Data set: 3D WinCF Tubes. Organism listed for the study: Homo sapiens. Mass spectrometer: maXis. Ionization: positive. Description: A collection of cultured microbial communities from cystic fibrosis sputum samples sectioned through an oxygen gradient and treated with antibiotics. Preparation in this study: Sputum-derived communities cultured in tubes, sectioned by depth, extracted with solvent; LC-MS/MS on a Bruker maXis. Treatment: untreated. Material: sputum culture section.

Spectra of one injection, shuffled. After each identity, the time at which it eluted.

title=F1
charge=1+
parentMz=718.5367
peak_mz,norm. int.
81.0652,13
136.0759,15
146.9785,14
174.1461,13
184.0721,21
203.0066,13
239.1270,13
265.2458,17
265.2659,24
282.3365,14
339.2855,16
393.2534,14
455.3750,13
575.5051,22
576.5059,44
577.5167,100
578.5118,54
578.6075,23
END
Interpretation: Ion formula C39H77NO8P+; adduct and structure open. Class: Glycerophospholipids. Retention time: 7.0 min.
Fragment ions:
  578.5118 = C36H68NO4+
  577.5167 = C37H69O4+
  576.5059 = C33H71NO4P+
  575.5051 = C37H67O4+
  455.3750 = C27H51O5+
  339.2855 = C21H39O3+
  239.1270 = C13H19O4+
  136.0759 = C8H10NO+

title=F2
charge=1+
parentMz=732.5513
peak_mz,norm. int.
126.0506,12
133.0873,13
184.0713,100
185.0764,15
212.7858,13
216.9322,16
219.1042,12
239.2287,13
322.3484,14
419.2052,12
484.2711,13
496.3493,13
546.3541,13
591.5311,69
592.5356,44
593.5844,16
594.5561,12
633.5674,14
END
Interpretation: Ion formula C40H79NO8P+; adduct and structure open. Class: Glycerophospholipids. Retention time: 7.3 min.
Fragment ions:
  593.5844 = C39H77O3+
  592.5356 = C34H75NO4P+
  591.5311 = C38H71O4+
  546.3541 = C28H53NO7P+
  322.3484 = C22H44N+

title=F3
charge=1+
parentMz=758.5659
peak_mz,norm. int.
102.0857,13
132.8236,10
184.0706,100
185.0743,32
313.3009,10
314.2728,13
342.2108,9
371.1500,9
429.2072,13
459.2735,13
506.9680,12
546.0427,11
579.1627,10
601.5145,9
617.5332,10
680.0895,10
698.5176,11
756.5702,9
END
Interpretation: PC 34:2, C42H80NO8P, [M+H]+; phosphatidylcholine by its class-specific fragments. Only the total of carbons and double bonds is known. Retention time: 6.7 min.
Fragment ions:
  601.5145 = C39H69O4+

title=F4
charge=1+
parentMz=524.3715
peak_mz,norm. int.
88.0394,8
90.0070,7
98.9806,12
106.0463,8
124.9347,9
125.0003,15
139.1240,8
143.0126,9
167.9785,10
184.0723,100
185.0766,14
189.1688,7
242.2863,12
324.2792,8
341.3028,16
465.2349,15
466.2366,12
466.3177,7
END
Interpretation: Ion formula C26H55NO7P+; adduct and structure open. Class: Glycerophospholipids. Retention time: 7.3 min.
Fragment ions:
  341.3028 = C21H41O3+
  125.0003 = C2H6O4P+
  88.0394 = C3H6NO2+

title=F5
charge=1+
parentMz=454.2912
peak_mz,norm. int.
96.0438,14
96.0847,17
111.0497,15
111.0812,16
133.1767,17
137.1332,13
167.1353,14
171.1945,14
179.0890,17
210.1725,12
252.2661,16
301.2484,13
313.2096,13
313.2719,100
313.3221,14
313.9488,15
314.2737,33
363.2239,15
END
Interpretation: Fragments are those of a lysophosphatidylethanolamine. Mass fits LPE 16:0, C21H44NO7P, as [M+H]+. The spectrum gives chain length, not branching or attachment site. Retention time: 6.6 min.
Fragment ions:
  313.2719 = C19H37O3+
  252.2661 = C17H34N+
  137.1332 = C10H17+
  111.0812 = C7H11O+
  96.0438 = C5H6NO+

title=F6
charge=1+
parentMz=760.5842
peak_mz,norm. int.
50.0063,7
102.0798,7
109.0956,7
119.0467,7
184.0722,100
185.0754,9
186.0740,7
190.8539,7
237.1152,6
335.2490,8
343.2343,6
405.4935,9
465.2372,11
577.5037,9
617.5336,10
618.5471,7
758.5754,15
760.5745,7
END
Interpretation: [M+H]+ of PC 34:1, C42H82NO8P (rule-based lipid annotation). Sum composition; the individual chains are not resolved. Retention time: 7.2 min.

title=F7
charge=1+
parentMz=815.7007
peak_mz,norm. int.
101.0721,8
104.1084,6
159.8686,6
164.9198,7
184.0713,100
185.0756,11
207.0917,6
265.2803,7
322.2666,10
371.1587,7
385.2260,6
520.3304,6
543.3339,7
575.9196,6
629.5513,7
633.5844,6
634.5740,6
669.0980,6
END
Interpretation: [M+H]+ of SM 42:1;O2, C47H95N2O6P (rule-based lipid annotation). Only the total of carbons and double bonds is known. Retention time: 6.5 min.
